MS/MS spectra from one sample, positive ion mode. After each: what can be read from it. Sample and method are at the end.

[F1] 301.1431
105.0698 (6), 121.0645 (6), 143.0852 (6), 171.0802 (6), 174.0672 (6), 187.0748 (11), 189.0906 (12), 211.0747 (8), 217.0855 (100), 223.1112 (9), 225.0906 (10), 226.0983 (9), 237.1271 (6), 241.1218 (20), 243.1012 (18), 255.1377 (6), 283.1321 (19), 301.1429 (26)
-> Peaks explained: 241.1218 C16H17O2+, 217.0855 C13H13O3+. Ion formula C18H21O4+; adduct and structure open. Energy setting: 27.5.

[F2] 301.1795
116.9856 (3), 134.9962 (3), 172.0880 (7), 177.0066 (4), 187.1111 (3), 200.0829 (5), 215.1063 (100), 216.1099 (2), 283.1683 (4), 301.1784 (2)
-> Ion formula C19H25O3+; adduct and structure open. Energy setting: 27.5.

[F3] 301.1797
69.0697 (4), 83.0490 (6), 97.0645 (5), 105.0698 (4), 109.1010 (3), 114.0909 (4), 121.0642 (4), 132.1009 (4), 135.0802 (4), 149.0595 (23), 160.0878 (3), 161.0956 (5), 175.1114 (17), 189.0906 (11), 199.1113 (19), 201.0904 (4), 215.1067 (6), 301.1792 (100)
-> Fragments: 215.1067 C14H15O2+, 199.1113 C14H15O+, 189.0906 C12H13O2+, 175.1114 C12H15O+, 149.0595 C9H9O2+, 83.0490 C5H7O+. Ion formula C19H25O3+; adduct and structure open. Energy setting: 27.5.

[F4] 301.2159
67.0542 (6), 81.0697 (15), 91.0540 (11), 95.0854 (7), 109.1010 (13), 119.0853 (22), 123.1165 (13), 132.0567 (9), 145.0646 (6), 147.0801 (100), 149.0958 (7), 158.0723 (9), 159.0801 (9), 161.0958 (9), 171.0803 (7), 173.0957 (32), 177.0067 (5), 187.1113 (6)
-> Likely formula C20H28O2 ([M+H]+, ion C20H29O2+). Energy setting: 27.5.
Structure candidates for C20H28O2 [M+H]+, most likely first: Spruceanol, C=Cc1c(C)c(O)cc2c1CCC1C2(C)CCC(O)C1(C)C, p=0.30; C=CC12C=C(C)C(=O)C=C1C1(C)CCC(O)C(C)(C)C1CC2, p=0.11; C=CC1(C)C=C2CCC3C(C)(CCC(O)C3(C)C)C2=CC1=O, p=0.03; none of these, p=0.56

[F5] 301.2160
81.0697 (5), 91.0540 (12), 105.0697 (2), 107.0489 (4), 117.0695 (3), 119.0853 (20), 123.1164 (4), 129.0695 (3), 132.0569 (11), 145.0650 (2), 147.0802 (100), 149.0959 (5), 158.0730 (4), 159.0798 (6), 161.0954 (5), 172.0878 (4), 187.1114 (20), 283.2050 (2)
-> Peaks explained: 187.1114 C13H15O+, 147.0802 C10H11O+, 119.0853 C9H11+. Ion formula C20H29O2+; adduct and structure open. Energy setting: 27.5.

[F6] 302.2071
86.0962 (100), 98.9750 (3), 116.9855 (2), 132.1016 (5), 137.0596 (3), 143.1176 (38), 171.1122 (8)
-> Likely formula C14H27N3O4 ([M+H]+, ion C14H28N3O4+). Energy setting: 27.5.
Structure candidates for C14H27N3O4 [M+H]+, most likely first: Gly-Ile-Ile, CCC(C)C(NC(=O)C(NC(=O)CN)C(C)CC)C(=O)O, p=0.17; Gly-Leu-Ile, CCC(C)C(NC(=O)C(CC(C)C)NC(=O)CN)C(=O)O, p=0.05; Gly-Ile-Leu, CCC(C)C(NC(=O)CN)C(=O)NC(CC(C)C)C(=O)O, p=0.04; none of these, p=0.74

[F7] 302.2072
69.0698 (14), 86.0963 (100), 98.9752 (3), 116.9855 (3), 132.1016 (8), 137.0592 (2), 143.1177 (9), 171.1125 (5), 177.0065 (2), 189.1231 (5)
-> Likely formula C14H27N3O4 ([M+H]+, ion C14H28N3O4+). Energy setting: 27.5.

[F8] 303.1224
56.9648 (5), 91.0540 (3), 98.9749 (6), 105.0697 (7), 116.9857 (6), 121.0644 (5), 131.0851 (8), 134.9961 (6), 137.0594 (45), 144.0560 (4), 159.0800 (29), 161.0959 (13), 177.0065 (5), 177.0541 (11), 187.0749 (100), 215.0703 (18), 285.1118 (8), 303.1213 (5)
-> Main product ions: 215.0703 C13H11O3+, 187.0749 C12H11O2+, 159.0800 C11H11O+, 137.0594 C8H9O2+. Ion formula C17H19O5+; adduct and structure open. Energy setting: 27.5.

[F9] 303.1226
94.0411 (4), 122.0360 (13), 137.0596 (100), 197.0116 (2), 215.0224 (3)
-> Likely formula C17H18O5 ([M+H]+, ion C17H19O5+). Energy setting: 27.5.

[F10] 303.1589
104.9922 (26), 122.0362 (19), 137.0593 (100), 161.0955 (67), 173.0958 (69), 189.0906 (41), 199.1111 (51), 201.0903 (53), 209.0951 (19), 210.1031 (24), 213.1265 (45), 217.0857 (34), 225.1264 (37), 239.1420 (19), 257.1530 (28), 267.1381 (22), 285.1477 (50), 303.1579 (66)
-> Main product ions: 201.0903 C13H13O2+, 173.0958 C12H13O+, 161.0955 C11H13O+, 137.0593 C8H9O2+. Ion formula C18H23O4+; adduct and structure open. Energy setting: 27.5.

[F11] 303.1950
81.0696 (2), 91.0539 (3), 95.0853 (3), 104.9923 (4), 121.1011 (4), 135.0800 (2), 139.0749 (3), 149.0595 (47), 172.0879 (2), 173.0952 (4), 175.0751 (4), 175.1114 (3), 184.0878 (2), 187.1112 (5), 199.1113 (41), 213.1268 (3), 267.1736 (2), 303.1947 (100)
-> Main product ions: 199.1113 C14H15O+, 187.1112 C13H15O+, 149.0595 C9H9O2+. Likely formula C19H26O3 ([M+H]+, ion C19H27O3+). Likely class: Prenol lipids. Energy setting: 27.5.
Structure candidates for C19H26O3 [M+H]+, most likely first: COc1cc2c(cc1C)C(=O)CC1C2(C)CCC(O)C1(C)C (in silico), p=0.13; COc1cc2c(cc1C)C(=O)CC1C(C)(C)CCCC1(O)C2, p=0.03; none of these, p=0.84

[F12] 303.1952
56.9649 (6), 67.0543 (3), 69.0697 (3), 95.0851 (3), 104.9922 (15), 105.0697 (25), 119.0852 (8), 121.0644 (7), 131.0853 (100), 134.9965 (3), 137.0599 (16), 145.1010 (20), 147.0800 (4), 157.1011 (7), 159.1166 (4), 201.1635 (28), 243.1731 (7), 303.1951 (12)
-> Ion formula C19H27O3+; adduct and structure open. Energy setting: 27.5.

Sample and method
Organism listed for the study: Manihot esculenta
MS platform: Q Exactive
Project: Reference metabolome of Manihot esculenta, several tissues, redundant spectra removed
